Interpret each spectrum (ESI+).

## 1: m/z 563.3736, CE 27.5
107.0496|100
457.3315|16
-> Formula only (level 4): ion C36H51O5+; adduct uncertain.

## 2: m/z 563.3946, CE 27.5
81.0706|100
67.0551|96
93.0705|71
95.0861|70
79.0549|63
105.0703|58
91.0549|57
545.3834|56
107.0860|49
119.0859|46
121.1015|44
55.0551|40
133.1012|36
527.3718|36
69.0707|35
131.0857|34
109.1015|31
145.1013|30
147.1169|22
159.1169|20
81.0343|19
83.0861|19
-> The ion is C33H55O7+. Estimated probability 0.98.

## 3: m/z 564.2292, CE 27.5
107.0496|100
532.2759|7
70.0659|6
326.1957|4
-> Not annotated.

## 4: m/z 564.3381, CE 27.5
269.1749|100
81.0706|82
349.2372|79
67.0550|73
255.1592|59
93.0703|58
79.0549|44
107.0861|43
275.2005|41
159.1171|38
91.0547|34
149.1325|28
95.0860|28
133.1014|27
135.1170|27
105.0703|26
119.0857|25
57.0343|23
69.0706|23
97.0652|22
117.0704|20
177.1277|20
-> Fragments: 269.1749 C15H25O4+, 81.0706 C6H9+. C27H50NO11+; most likely C27H46O11 as [M+NH4]+. No structure assigned. Estimated probability 0.95.

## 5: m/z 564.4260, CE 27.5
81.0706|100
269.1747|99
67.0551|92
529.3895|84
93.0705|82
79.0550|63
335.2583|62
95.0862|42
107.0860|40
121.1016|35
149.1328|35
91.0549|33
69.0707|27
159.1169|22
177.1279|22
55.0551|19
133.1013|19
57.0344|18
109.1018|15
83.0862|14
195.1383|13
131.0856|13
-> C33H58NO6+; most likely C33H54O6 as [M+NH4]+. No structure assigned. Estimated probability 0.99.

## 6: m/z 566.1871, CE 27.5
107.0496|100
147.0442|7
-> Formula only (level 4): C26H28O13, [M+NH4]+.

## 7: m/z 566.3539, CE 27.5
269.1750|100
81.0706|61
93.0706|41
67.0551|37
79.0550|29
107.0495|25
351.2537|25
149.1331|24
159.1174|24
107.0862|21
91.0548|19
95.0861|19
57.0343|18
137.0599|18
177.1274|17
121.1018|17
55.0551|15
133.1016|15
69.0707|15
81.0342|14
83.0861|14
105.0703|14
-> C27H52NO11+; most likely C27H48O11 as [M+NH4]+. No structure assigned. Estimated probability 0.95.

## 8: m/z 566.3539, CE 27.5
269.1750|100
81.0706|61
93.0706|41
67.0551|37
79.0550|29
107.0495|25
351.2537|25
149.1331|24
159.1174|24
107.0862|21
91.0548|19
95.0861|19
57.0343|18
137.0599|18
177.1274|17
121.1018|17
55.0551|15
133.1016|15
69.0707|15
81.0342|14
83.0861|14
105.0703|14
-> Fragments: 269.1750 C15H25O4+, 81.0706 C6H9+. C27H52NO11+; most likely C27H48O11 as [M+NH4]+. No structure assigned. Estimated probability 0.95.

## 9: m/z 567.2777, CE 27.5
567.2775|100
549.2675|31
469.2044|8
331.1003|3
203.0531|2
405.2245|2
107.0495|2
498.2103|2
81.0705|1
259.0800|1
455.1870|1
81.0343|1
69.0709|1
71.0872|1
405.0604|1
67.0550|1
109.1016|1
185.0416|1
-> C27H44NaO11+; most likely C27H44O11 as [M+Na]+. No structure assigned. Estimated probability 0.97.

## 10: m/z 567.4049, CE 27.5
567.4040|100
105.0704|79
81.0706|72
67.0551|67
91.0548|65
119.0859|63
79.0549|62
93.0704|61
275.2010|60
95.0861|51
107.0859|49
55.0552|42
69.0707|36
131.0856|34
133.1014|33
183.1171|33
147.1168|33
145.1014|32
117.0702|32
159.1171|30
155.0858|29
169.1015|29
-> Fragment formulas: 105.0704 C8H9+, 81.0706 C6H9+. The ion is C36H55O5+. Estimated probability 0.97.

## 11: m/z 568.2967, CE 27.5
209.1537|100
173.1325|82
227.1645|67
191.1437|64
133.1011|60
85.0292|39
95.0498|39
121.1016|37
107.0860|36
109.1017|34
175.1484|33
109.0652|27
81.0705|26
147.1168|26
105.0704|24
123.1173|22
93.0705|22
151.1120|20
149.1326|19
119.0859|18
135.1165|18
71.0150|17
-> The ion is C25H46NO13+. Estimated probability 1.00.

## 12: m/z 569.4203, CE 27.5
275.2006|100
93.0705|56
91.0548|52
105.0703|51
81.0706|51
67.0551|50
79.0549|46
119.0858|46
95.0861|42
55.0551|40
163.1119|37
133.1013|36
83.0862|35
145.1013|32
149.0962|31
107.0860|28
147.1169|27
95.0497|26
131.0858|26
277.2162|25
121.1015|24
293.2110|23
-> The ion is C36H57O5+. Estimated probability 0.93.

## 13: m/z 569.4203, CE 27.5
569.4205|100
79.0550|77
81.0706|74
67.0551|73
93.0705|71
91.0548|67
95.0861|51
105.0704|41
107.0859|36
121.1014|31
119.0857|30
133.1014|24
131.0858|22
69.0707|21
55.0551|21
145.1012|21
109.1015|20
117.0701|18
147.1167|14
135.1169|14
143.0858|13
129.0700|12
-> Fragment formulas: 81.0706 C6H9+, 79.0550 C6H7+. The ion is C36H57O5+. Estimated probability 0.94.

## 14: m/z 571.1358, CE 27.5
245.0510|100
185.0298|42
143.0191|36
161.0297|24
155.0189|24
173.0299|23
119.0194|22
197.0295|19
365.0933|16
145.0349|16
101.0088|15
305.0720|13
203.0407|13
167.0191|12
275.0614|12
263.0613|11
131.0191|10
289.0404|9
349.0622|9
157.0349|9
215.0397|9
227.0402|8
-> No annotation.

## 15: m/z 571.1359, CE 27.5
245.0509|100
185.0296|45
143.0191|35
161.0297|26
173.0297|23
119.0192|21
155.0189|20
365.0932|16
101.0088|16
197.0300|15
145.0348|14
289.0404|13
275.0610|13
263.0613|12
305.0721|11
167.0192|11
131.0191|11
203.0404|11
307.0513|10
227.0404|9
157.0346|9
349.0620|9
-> Not annotated.

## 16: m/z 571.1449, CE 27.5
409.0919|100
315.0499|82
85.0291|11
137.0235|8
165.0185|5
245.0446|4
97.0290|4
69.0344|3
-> C28H27O13+; most likely C28H26O13 as [M+H]+. No structure assigned. Estimated probability 1.00.

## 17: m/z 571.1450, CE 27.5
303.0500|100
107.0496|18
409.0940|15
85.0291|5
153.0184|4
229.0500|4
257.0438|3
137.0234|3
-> C28H27O13+; most likely C28H26O13 as [M+H]+. No structure assigned. Estimated probability 0.96.

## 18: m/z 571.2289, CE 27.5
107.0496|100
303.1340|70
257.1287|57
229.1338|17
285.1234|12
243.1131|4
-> No confident match or formula.

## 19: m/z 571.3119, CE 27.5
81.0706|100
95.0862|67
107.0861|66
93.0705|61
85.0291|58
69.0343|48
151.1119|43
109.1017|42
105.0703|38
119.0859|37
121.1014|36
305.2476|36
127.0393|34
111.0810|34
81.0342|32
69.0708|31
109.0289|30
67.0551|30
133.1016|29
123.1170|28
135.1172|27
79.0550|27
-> Peaks explained: 107.0861 C8H11+, 95.0862 C7H11+, 93.0705 C7H9+, 85.0291 C4H5O2+, 81.0706 C6H9+, 69.0343 C4H5O+. C29H47O11+; most likely C29H46O11 as [M+H]+. No structure assigned. Estimated probability 0.84.

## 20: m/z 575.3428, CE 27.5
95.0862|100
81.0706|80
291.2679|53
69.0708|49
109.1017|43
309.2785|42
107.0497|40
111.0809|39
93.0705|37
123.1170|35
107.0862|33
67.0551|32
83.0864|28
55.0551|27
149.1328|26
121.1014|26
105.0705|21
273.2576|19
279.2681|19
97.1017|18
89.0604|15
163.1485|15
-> The ion is C29H51O11+. Estimated probability 0.93.

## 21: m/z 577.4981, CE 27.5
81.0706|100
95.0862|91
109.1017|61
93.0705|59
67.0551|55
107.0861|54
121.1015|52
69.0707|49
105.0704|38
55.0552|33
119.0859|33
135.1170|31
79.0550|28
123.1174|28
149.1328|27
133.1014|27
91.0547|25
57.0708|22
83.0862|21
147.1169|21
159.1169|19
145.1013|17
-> Tentative composition C40H65O2+. Estimated probability 0.74.

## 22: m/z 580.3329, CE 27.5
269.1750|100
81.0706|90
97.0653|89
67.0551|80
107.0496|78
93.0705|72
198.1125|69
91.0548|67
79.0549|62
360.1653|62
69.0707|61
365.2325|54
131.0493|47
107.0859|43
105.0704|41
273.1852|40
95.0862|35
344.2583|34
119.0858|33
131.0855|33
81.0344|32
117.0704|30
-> Main product ions: 269.1750 C15H25O4+, 97.0653 C6H9O+, 81.0706 C6H9+. The ion is C27H50NO12+. Estimated probability 0.97.

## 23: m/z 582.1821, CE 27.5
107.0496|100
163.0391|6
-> The ion is C26H32NO14+. Estimated probability 0.92.

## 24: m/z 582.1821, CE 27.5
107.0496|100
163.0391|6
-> The ion is C26H32NO14+. Estimated probability 0.92.

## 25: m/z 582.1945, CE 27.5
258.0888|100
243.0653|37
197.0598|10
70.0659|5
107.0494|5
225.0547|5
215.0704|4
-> Not annotated.

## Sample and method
Source given for the study: Bletilla striata
Mass spectrometer: Q Exactive
Title: Reference metabolome of Bletilla striata, several tissues, redundant spectra removed
